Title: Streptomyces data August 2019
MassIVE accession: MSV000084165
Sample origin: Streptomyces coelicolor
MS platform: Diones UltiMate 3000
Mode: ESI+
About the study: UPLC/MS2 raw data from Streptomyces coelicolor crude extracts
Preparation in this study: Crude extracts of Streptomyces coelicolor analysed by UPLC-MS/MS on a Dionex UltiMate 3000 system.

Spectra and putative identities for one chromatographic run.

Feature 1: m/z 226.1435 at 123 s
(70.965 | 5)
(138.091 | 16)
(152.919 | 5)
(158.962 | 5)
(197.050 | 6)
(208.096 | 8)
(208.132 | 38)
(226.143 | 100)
Ion C12H20NO3+, likely [M+H]+ of C12H19NO3; structure open.
Assigned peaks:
138.091: C8H12NO+ (loss of C4H8O2)
208.132: C12H18NO2+ (loss of H2O)
226.143: C12H20NO3+ (precursor)

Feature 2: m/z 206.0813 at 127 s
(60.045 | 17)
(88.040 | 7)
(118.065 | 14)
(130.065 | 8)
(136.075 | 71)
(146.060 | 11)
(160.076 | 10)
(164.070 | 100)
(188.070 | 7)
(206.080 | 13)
The ion is C11H12NO3+.
Assigned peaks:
60.045: C2H6NO+ (loss of C9H6O2)
88.040: C3H6NO2+ (loss of C8H6O)
118.065: C8H8N+ (loss of C3H4O3)
130.065: C9H8N+ (loss of C2H4O3)
136.075: C8H10NO+ (loss of C3H2O2)
146.060: C9H8NO+ (loss of C2H4O2)
160.076: C10H10NO+ (loss of CH2O2)
164.070: C9H10NO2+ (loss of C2H2O)
188.070: C11H10NO2+ (loss of H2O)
206.080: C11H12NO3+ (precursor)

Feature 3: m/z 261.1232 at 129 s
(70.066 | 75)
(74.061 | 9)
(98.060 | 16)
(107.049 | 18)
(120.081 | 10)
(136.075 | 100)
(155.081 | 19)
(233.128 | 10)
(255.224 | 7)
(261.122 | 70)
cyclo(tyrosyl-prolyl), C14H16N2O3, [M+H]+, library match (level 2). SMILES c1cc(CC2N=C(O)C3CCCN3C2=O)ccc1O.
Assigned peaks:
70.066: C4H8N+ pyrrolinium (proline/pyrrolidine immonium)
98.060: C5H8NO+ (loss of C9H9NO2)
107.049: C7H7O+ hydroxybenzyl
136.075: C8H10NO+ tyrosine immonium
155.081: C7H11N2O2+ (loss of C7H6O)
233.128: C13H17N2O2+ (loss of CO)
261.122: C14H17N2O3+ (precursor)

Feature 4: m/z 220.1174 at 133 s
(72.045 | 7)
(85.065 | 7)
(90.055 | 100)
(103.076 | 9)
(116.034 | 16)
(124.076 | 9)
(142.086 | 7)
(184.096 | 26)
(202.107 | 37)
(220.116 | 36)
Level 2: pantothenic acid | C9H17NO5 | [M+H]+ | CC(C)(CO)C(O)C(=O)NCCC(=O)O.
Assigned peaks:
72.045: C3H6NO+ (loss of C6H12O4)
85.065: C5H9O+ (loss of C4H9NO4)
90.055: C3H8NO2+ (loss of C6H10O3)
103.076: C5H11O2+ (loss of C4H7NO3)
116.034: C4H6NO3+ (loss of C5H12O2)
124.076: C7H10NO+ (loss of C2H8O4)
142.086: C7H12NO2+ (loss of C2H6O3)
184.096: C9H14NO3+ (loss of 2 H2O)
202.107: C9H16NO4+ (loss of H2O)
220.116: C9H18NO5+ (precursor)

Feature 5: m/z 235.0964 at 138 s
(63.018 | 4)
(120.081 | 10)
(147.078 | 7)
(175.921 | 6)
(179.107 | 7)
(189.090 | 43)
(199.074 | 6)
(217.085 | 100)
Formula C13H14O4 ([M+H]+), rings plus double bonds: 7. No structure assigned.
Assigned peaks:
179.107: C11H15O2+ (loss of C2O2)
189.090: C12H13O2+ (loss of CH2O2)
199.074: C13H11O2+ (loss of 2 H2O)
217.085: C13H13O3+ (loss of H2O)

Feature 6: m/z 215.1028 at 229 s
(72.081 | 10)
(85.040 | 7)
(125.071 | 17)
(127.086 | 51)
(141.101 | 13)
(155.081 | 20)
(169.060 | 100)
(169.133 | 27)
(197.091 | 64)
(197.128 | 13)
Ion C9H15N2O4+, likely [M+H]+ of C9H14N2O4; structure open.
Assigned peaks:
72.081: C4H10N+ (loss of C5H5NO4)
85.040: C3H5N2O+ (loss of C6H10O3)
125.071: C6H9N2O+ (loss of C3H6O3)
127.086: C6H11N2O+ (loss of C3H4O3)
141.101: C7H13N2O+ (loss of C2H2O3)
155.081: C7H11N2O2+ (loss of C2H4O2)
169.060: C7H9N2O3+ (loss of C2H6O)
197.091: C9H13N2O3+ (loss of H2O)
Structure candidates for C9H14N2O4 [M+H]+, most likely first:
0.16 Cairomycin A, CC(C)C1NC(=O)C(CC(=O)O)NC1=O
0.84 not listed

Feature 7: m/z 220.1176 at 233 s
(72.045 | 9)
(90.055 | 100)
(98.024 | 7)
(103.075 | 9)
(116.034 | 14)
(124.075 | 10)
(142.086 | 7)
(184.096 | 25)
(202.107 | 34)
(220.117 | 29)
Putatively pantothenic acid (C9H17NO5, [M+H]+): CC(C)(CO)C(O)C(=O)NCCC(=O)O.
Assigned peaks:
72.045: C3H6NO+ (loss of C6H12O4)
90.055: C3H8NO2+ (loss of C6H10O3)
98.024: C4H4NO2+ (loss of C5H14O3)
103.075: C5H11O2+ (loss of C4H7NO3)
116.034: C4H6NO3+ (loss of C5H12O2)
124.075: C7H10NO+ (loss of C2H8O4)
142.086: C7H12NO2+ (loss of C2H6O3)
184.096: C9H14NO3+ (loss of 2 H2O)
202.107: C9H16NO4+ (loss of H2O)
220.117: C9H18NO5+ (precursor)

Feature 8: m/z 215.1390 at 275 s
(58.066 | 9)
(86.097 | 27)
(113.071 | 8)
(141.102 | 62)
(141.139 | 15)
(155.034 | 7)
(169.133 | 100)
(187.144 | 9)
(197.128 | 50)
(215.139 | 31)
Ion C10H19N2O3+, likely [M+H]+ of C10H18N2O3; structure open.
Assigned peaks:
86.097: C5H12N+ (loss of C5H7NO3)
113.071: C5H9N2O+ (loss of C5H10O2)
141.102: C7H13N2O+ (loss of C3H6O2)
141.139: C8H17N2+ (loss of C2H2O3)
169.133: C9H17N2O+ (loss of CH2O2)
187.144: C9H19N2O2+ (loss of CO)
197.128: C10H17N2O2+ (loss of H2O)
215.139: C10H19N2O3+ (precursor)
Structure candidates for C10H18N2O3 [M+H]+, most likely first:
0.22 CC(C)CC1NC(=O)C(C(C)O)NC1=O
0.05 3-butan-2-yl-6-(1-hydroxyethyl)piperazine-2,5-dione, CCC(C)C1NC(=O)C(C(C)O)NC1=O (in silico)
0.04 CC(C)CC1NCN(C(C)C(=O)O)C1=O
0.69 not listed

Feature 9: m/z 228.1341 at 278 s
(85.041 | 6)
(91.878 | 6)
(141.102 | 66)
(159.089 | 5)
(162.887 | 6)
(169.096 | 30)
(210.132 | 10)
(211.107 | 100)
Ion C10H18N3O3+, likely [M+H]+ of C10H17N3O3; structure open.
Assigned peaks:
141.102: C7H13N2O+ (loss of C3H5NO2)
169.096: C8H13N2O2+ (loss of C2H5NO)
211.107: C10H15N2O3+ (loss of NH3)
Structure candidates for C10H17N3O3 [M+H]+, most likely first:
0.07 CC(C)CC1NC(=O)C(CC(N)=O)NC1=O
0.07 Cordycedipeptide A, CCC(C)C1NC(=O)C(CC(N)=O)NC1=O
0.86 not listed

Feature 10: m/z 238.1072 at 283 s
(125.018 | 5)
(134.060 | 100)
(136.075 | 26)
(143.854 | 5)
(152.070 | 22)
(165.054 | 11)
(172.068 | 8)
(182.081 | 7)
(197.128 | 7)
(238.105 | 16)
The ion is C12H16NO4+.
Assigned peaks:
134.060: C8H8NO+ (loss of C4H8O3)
136.075: C8H10NO+ (loss of C4H6O3)
152.070: C8H10NO2+ (loss of C4H6O2)
165.054: C9H9O3+ (loss of C3H7NO)
182.081: C9H12NO3+ (loss of C3H4O)
238.105: C12H16NO4+ (precursor)

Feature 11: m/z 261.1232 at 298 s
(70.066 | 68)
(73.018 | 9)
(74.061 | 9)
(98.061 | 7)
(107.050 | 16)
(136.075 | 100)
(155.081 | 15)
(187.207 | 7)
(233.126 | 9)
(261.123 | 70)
Neutral formula C14H16N2O3 ([M+H]+); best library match cyclo(tyrosyl-prolyl), SMILES O=C1C(Cc2ccc(O)cc2)N=C(O)C2CCCN12.
Assigned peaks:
70.066: C4H8N+ pyrrolinium (proline/pyrrolidine immonium)
98.061: C5H8NO+ (loss of C9H9NO2)
107.050: C7H7O+ hydroxybenzyl
136.075: C8H10NO+ tyrosine immonium
155.081: C7H11N2O2+ (loss of C7H6O)
261.123: C14H17N2O3+ (precursor)

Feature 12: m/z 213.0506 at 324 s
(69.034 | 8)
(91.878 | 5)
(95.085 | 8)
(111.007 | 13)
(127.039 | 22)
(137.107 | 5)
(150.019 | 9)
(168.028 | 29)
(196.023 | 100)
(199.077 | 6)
Ion C8H9N2O5+, likely [M+H]+ of C8H8N2O5; structure open.
Assigned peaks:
69.034: C4H5O+ (loss of C4H4N2O4)
111.007: C5H3O3+ (loss of C3H6N2O2)
127.039: C6H7O3+ (loss of C2H2N2O2)
150.019: C7H4NO3+ (loss of CH5NO2)
168.028: C7H6NO4+ (loss of CH3NO)
196.023: C8H6NO5+ (loss of NH3)

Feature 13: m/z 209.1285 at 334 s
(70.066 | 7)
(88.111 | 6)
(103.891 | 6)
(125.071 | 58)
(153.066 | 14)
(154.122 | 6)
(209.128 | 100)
The ion is C11H17N2O2+.
Assigned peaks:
70.066: C4H8N+ (loss of C7H9NO2)
125.071: C6H9N2O+ (loss of C5H8O)
153.066: C7H9N2O2+ (loss of C4H8)
154.122: C9H16NO+ (loss of C2HNO)
209.128: C11H17N2O2+ (precursor)

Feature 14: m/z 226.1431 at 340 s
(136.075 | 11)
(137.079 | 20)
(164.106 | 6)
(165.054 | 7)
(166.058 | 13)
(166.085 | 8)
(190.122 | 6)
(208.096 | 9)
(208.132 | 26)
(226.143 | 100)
Ion C12H20NO3+, likely [M+H]+ of C12H19NO3; structure open.
Assigned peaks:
136.075: C8H10NO+ (loss of C4H10O2)
164.106: C10H14NO+ (loss of C2H6O2)
166.085: C9H12NO2+ (loss of C3H8O)
190.122: C12H16NO+ (loss of 2 H2O)
208.132: C12H18NO2+ (loss of H2O)
226.143: C12H20NO3+ (precursor)

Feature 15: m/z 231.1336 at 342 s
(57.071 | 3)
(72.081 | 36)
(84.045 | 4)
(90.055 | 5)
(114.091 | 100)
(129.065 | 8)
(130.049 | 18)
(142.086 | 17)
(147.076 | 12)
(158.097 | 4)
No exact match. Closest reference: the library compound, CCCC(=O)NC(CCC(N)=O)C(=O)O ([M+H]+ 217.1183), shifted by +14.0157 (+CH2). Likely C10H18N2O4, observed as [M+H]+. Reads as one more CH2 (methylated form or homolog). Treat the relationship as a lead only.
Assigned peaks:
72.081: C4H10N+ (loss of C6H9NO4)
84.045: C4H6NO+ (loss of C6H13NO3)
114.091: C6H12NO+ (loss of C4H7NO3)
130.049: C5H8NO3+ (loss of C5H11NO)
142.086: C7H12NO2+ (loss of C3H7NO2)
147.076: C5H11N2O3+ (loss of C5H8O)

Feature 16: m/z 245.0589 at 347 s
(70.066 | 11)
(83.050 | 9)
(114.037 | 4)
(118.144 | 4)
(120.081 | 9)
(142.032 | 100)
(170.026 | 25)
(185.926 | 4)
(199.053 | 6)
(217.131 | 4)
Ion C9H13N2O4S+, likely [M+H]+ of C9H12N2O4S; structure open.
Assigned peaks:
70.066: C4H8N+ (loss of C5H5NO4S)
83.050: C5H7O+ (loss of C4H6N2O3S)
114.037: C5H8NS+ (loss of C4H5NO4)
120.081: C8H10N+ (loss of CH3NO4S)
142.032: C6H8NOS+ (loss of C3H5NO3)
170.026: C7H8NO2S+ (loss of C2H5NO2)
199.053: C8H11N2O2S+ (loss of CH2O2)
Structure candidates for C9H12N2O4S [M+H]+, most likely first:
0.13 O=C(O)CNC(=O)C1CSC2CCC(=O)N21 (in silico)
0.06 Cc1sc(=O)n(CC(=O)NCC(=O)O)c1C
0.81 not listed

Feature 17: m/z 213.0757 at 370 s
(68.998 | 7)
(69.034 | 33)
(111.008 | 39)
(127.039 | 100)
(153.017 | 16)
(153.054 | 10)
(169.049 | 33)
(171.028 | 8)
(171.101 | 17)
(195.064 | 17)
Ion C10H13O5+, likely [M+H]+ of C10H12O5; structure open.
Assigned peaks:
68.998: C3HO2+ (loss of C7H12O3)
69.034: C4H5O+ (loss of C6H8O4)
111.008: C5H3O3+ (loss of C5H10O2)
127.039: C6H7O3+ (loss of C4H6O2)
153.017: C7H5O4+ (loss of C3H8O)
153.054: C8H9O3+ (loss of C2H4O2)
169.049: C8H9O4+ (loss of C2H4O)
171.028: C7H7O5+ (loss of C3H6)
195.064: C10H11O4+ (loss of H2O)
Structure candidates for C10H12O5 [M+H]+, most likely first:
0.14 CC(O)CC(=O)Cc1cc(O)cc(=O)o1 (in silico)
0.86 not listed

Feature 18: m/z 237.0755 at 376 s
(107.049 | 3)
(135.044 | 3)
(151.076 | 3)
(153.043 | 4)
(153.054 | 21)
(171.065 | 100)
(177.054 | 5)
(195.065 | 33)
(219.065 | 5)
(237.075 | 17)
Ion C12H13O5+, likely [M+H]+ of C12H12O5; structure open.
Assigned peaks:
153.054: C8H9O3+ (loss of C4H4O2)
171.065: C8H11O4+ (loss of C4H2O)
177.054: C10H9O3+ (loss of C2H4O2)
195.065: C10H11O4+ (loss of C2H2O)
219.065: C12H11O4+ (loss of H2O)
237.075: C12H13O5+ (precursor)

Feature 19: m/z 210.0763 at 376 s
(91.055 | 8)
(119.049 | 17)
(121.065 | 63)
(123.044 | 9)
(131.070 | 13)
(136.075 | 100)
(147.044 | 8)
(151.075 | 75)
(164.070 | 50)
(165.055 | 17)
Ion C10H12NO4+, likely [M+H]+ of C10H11NO4; structure open.
Assigned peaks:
91.055: C7H7+ (loss of C3H5NO4)
119.049: C8H7O+ (loss of C2H5NO3)
121.065: C8H9O+ (loss of C2H3NO3)
123.044: C7H7O2+ (loss of C3H5NO2)
136.075: C8H10NO+ (loss of C2H2O3)
147.044: C9H7O2+ (loss of CH5NO2)
151.075: C9H11O2+ (loss of CHNO2)
164.070: C9H10NO2+ (loss of CH2O2)
165.055: C9H9O3+ (loss of CH3NO)
Structure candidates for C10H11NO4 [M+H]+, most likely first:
0.45 N-Formyl-tyrosine, O=CNC(Cc1ccc(O)cc1)C(=O)O
0.55 not listed

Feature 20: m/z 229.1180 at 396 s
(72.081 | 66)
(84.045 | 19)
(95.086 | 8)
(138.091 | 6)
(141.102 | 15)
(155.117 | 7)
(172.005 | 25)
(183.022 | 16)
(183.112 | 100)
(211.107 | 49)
Ion C10H17N2O4+, likely [M+H]+ of C10H16N2O4; structure open.
Assigned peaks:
72.081: C4H10N+ (loss of C6H7NO4)
84.045: C4H6NO+ (loss of C6H11NO3)
95.086: C7H11+ (loss of C3H6N2O4)
138.091: C8H12NO+ (loss of C2H5NO3)
141.102: C7H13N2O+ (loss of C3H4O3)
155.117: C8H15N2O+ (loss of C2H2O3)
183.112: C9H15N2O2+ (loss of CH2O2)
211.107: C10H15N2O3+ (loss of H2O)
Structure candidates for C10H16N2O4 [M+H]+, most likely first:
0.48 3-(3,6-dioxo-5-propan-2-ylpiperazin-2-yl)propanoic acid, CC(C)C1NC(=O)C(CCC(=O)O)NC1=O
0.08 Pyroglutamylvaline, CC(C)C(NC(=O)C1CCC(=O)N1)C(=O)O
0.44 not listed

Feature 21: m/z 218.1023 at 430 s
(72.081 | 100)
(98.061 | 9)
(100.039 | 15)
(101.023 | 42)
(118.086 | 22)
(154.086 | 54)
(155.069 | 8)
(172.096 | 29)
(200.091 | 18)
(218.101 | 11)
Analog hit: 2-(3-carboxypropanoylamino)-3-methylpentanoic acid | CCC(C)C(N=C(O)CCC(=O)O)C(=O)O | [M+H]+ | delta -14.0157 | -CH2. Formula C9H15NO5, [M+H]+. Suggests one CH2 fewer (demethylated form or lower homolog). The link is tentative.
Assigned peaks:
72.081: C4H10N+ (loss of C5H6O5)
100.039: C4H6NO2+ (loss of C5H10O3)
101.023: C4H5O3+ (loss of C5H11NO2)
118.086: C5H12NO2+ (loss of C4H4O3)
154.086: C8H12NO2+ (loss of CH2O2 + H2O)
172.096: C8H14NO3+ (loss of CH2O2)
200.091: C9H14NO4+ (loss of H2O)
218.101: C9H16NO5+ (precursor)

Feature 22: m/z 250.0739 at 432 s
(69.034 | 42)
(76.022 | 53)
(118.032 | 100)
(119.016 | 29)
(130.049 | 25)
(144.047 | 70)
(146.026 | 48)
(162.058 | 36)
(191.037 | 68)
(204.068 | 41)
Ion C9H16NO5S+, likely [M+H]+ of C9H15NO5S; structure open.
Assigned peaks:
69.034: C4H5O+ (loss of C5H11NO4S)
76.022: C2H6NS+ (loss of C7H10O5)
118.032: C4H8NOS+ (loss of C5H8O4)
119.016: C4H7O2S+ (loss of C5H9NO3)
130.049: C5H8NO3+ (loss of C4H8O2S)
144.047: C6H10NOS+ (loss of C3H6O4)
146.026: C5H8NO2S+ (loss of C4H8O3)
162.058: C6H12NO2S+ (loss of C3H4O3)
191.037: C7H11O4S+ (loss of C2H5NO)
204.068: C8H14NO3S+ (loss of CH2O2)
Structure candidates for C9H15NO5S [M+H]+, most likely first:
0.35 CC(=O)NC(CSCC(C)C(=O)O)C(=O)O
0.26 3-[(2R)-2-acetamido-2-carboxyethyl]sulfanylbutanoic acid, CC(=O)NC(CSC(C)CC(=O)O)C(=O)O
0.39 not listed

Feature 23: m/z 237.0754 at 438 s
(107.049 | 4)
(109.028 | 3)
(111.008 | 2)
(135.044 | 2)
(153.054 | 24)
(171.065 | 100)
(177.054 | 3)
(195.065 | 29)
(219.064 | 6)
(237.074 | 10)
Ion C12H13O5+, likely [M+H]+ of C12H12O5; structure open.
Assigned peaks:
153.054: C8H9O3+ (loss of C4H4O2)
171.065: C8H11O4+ (loss of C4H2O)
195.065: C10H11O4+ (loss of C2H2O)
219.064: C12H11O4+ (loss of H2O)
237.074: C12H13O5+ (precursor)

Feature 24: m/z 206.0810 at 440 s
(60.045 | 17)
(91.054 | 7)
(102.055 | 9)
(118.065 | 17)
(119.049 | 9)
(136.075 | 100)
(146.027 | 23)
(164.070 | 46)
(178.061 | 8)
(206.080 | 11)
The ion is C11H12NO3+.
Assigned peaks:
60.045: C2H6NO+ (loss of C9H6O2)
91.054: C7H7+ (loss of C4H5NO3)
102.055: C4H8NO2+ (loss of C7H4O)
118.065: C8H8N+ (loss of C3H4O3)
119.049: C8H7O+ (loss of C3H5NO2)
136.075: C8H10NO+ (loss of C3H2O2)
164.070: C9H10NO2+ (loss of C2H2O)
206.080: C11H12NO3+ (precursor)

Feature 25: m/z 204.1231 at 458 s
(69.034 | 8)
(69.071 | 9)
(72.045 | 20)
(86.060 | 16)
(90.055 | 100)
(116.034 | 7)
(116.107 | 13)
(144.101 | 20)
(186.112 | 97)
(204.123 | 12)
The ion is C9H18NO4+.
Assigned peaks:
69.034: C4H5O+ (loss of C5H13NO3)
69.071: C5H9+ (loss of C4H9NO4)
72.045: C3H6NO+ (loss of C6H12O3)
86.060: C4H8NO+ (loss of C5H10O3)
90.055: C3H8NO2+ (loss of C6H10O2)
116.034: C4H6NO3+ (loss of C5H12O)
116.107: C6H14NO+ (loss of C3H4O3)
144.101: C7H14NO2+ (loss of C2H4O2)
186.112: C9H16NO3+ (loss of H2O)
204.123: C9H18NO4+ (precursor)

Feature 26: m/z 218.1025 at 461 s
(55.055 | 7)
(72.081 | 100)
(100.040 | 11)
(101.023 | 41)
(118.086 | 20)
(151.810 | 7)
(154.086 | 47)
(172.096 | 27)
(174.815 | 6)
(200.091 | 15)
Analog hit: 2-(3-carboxypropanoylamino)-3-methylpentanoic acid | CCC(C)C(N=C(O)CCC(=O)O)C(=O)O | [M+H]+ | delta -14.0157 | -CH2. Likely C9H15NO5, observed as [M+H]+. Likely change: one CH2 fewer (demethylated form or lower homolog).
Assigned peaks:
55.055: C4H7+ (loss of C5H9NO5)
72.081: C4H10N+ (loss of C5H6O5)
100.040: C4H6NO2+ (loss of C5H10O3)
101.023: C4H5O3+ (loss of C5H11NO2)
118.086: C5H12NO2+ (loss of C4H4O3)
154.086: C8H12NO2+ (loss of CH2O2 + H2O)
172.096: C8H14NO3+ (loss of CH2O2)
200.091: C9H14NO4+ (loss of H2O)

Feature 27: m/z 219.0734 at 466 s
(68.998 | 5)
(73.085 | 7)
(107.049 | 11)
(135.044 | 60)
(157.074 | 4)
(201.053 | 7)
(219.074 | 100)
No confident match or formula.

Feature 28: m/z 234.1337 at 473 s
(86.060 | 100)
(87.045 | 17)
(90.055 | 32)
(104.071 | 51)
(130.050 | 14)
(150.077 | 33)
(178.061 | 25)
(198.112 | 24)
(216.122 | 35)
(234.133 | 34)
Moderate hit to Hopantenic acid, CC(C)(CO)C(O)C(=O)NCCCC(=O)O; C10H19NO5 as [M+H]+. The formula is firmer than the structure.
Assigned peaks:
86.060: C4H8NO+ (loss of C6H12O4)
87.045: C4H7O2+ (loss of C6H13NO3)
104.071: C4H10NO2+ (loss of C6H10O3)
130.050: C5H8NO3+ (loss of C5H12O2)
198.112: C10H16NO3+ (loss of 2 H2O)
216.122: C10H18NO4+ (loss of H2O)
234.133: C10H20NO5+ (precursor)

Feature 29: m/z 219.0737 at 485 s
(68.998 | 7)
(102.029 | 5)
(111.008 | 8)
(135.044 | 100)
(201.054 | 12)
Not annotated.

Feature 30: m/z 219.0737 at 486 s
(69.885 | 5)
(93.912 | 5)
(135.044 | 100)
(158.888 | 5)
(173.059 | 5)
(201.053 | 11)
Unassigned.

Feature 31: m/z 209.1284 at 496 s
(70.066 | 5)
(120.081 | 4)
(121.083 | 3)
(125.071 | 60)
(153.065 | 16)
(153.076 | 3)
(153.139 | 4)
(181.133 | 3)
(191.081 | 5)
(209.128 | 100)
The ion is C11H17N2O2+.
Assigned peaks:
70.066: C4H8N+ (loss of C7H9NO2)
120.081: C8H10N+ (loss of C3H7NO2)
125.071: C6H9N2O+ (loss of C5H8O)
153.065: C7H9N2O2+ (loss of C4H8)
153.139: C9H17N2+ (loss of C2O2)
181.133: C10H17N2O+ (loss of CO)
209.128: C11H17N2O2+ (precursor)

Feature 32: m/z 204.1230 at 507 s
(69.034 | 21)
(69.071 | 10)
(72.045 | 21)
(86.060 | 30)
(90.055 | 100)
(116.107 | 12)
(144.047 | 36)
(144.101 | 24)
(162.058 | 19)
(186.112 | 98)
The ion is C9H18NO4+.
Assigned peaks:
69.034: C4H5O+ (loss of C5H13NO3)
72.045: C3H6NO+ (loss of C6H12O3)
86.060: C4H8NO+ (loss of C5H10O3)
90.055: C3H8NO2+ (loss of C6H10O2)
116.107: C6H14NO+ (loss of C3H4O3)
144.101: C7H14NO2+ (loss of C2H4O2)
186.112: C9H16NO3+ (loss of H2O)

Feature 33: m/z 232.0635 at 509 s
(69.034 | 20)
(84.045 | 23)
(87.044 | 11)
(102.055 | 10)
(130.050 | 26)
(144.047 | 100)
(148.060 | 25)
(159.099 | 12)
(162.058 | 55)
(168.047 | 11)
The ion is C9H14NO4S+.
Assigned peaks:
69.034: C4H5O+ (loss of C5H9NO3S)
84.045: C4H6NO+ (loss of C5H8O3S)
87.044: C4H7O2+ (loss of C5H7NO2S)
102.055: C4H8NO2+ (loss of C5H6O2S)
130.050: C5H8NO3+ (loss of C4H6OS)
144.047: C6H10NOS+ (loss of C3H4O3)
148.060: C5H10NO4+ (loss of C4H4S)
162.058: C6H12NO2S+ (loss of C3H2O2)
168.047: C8H10NOS+ (loss of CH2O2 + H2O)

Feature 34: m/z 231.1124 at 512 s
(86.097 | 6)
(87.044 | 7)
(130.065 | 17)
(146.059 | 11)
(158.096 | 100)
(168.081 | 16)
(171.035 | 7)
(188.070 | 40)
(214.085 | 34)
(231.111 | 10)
Tetrahydroharman-3-carboxylic acid, C13H14N2O2, [M+H]+, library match (level 2). SMILES CC1NC(C(=O)O)Cc2c1[nH]c1ccccc21.
Assigned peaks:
130.065: C9H8N+ indolylmethyl (quinolinium)
146.059: C9H8NO+ (loss of C4H7NO)
158.096: C11H12N+ (loss of C2H3NO2)
168.081: C12H10N+ (loss of CH5NO2)
188.070: C11H10NO2+ (loss of C2H5N)
214.085: C13H12NO2+ (loss of NH3)
231.111: C13H15N2O2+ (precursor)

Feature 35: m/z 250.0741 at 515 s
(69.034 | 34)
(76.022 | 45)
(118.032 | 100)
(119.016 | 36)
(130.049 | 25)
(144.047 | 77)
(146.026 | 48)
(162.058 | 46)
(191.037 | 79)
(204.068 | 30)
Ion C9H16NO5S+, likely [M+H]+ of C9H15NO5S; structure open.
Assigned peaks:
69.034: C4H5O+ (loss of C5H11NO4S)
76.022: C2H6NS+ (loss of C7H10O5)
118.032: C4H8NOS+ (loss of C5H8O4)
119.016: C4H7O2S+ (loss of C5H9NO3)
130.049: C5H8NO3+ (loss of C4H8O2S)
144.047: C6H10NOS+ (loss of C3H6O4)
146.026: C5H8NO2S+ (loss of C4H8O3)
162.058: C6H12NO2S+ (loss of C3H4O3)
191.037: C7H11O4S+ (loss of C2H5NO)
204.068: C8H14NO3S+ (loss of CH2O2)
Structure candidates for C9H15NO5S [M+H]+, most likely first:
0.35 CC(=O)NC(CSCC(C)C(=O)O)C(=O)O
0.26 3-[(2R)-2-acetamido-2-carboxyethyl]sulfanylbutanoic acid, CC(=O)NC(CSC(C)CC(=O)O)C(=O)O
0.39 not listed

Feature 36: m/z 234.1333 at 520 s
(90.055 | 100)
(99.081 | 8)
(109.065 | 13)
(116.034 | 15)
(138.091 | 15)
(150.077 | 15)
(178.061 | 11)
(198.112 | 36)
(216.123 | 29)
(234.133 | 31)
Ion C10H20NO5+, likely [M+H]+ of C10H19NO5; structure open.
Assigned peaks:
90.055: C3H8NO2+ (loss of C7H12O3)
99.081: C6H11O+ (loss of C4H9NO4)
109.065: C7H9O+ (loss of C3H11NO4)
116.034: C4H6NO3+ (loss of C6H14O2)
138.091: C8H12NO+ (loss of C2H8O4)
198.112: C10H16NO3+ (loss of 2 H2O)
216.123: C10H18NO4+ (loss of H2O)
234.133: C10H20NO5+ (precursor)
Structure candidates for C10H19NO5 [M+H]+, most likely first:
0.20 CC(O)C(C)(C)C(O)C(=O)NCCC(=O)O
0.10 CCC(C)(CO)C(O)C(=O)NCCC(=O)O (in silico)
0.03 CC(C)(CCO)C(O)C(=O)NCCC(=O)O
0.67 not listed

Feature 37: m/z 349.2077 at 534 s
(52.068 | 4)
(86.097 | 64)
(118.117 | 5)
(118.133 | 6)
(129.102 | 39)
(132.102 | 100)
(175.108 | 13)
The ion is C14H29N4O6+.
Assigned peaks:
86.097: C5H12N+
118.133: C5H16N3+
129.102: C6H13N2O+
132.102: C6H14NO2+
175.108: C7H15N2O3+ (loss of C7H14N2O3)
Structure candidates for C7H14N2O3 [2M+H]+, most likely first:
0.30 CC(C)CC(NC(N)=O)C(=O)O
0.13 2-(carbamoylamino)-3-methylpentanoic acid, CCC(C)C(NC(N)=O)C(=O)O
0.57 not listed

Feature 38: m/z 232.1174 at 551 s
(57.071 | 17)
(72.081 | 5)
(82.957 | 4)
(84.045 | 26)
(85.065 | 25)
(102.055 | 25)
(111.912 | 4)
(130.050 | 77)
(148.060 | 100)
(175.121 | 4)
Ion C10H18NO5+, likely [M+H]+ of C10H17NO5; structure open.
Assigned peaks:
57.071: C4H9+ (loss of C6H9NO5)
72.081: C4H10N+ (loss of C6H8O5)
84.045: C4H6NO+ (loss of C6H12O4)
85.065: C5H9O+ (loss of C5H9NO4)
102.055: C4H8NO2+ (loss of C6H10O3)
130.050: C5H8NO3+ (loss of C5H10O2)
148.060: C5H10NO4+ (loss of C5H8O)
Structure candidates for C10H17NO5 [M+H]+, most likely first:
0.32 CC(C)CC(=O)NC(CCC(=O)O)C(=O)O
0.03 Glu-C5:0, CCCCC(=O)NC(CCC(=O)O)C(=O)O (in silico)
0.65 not listed
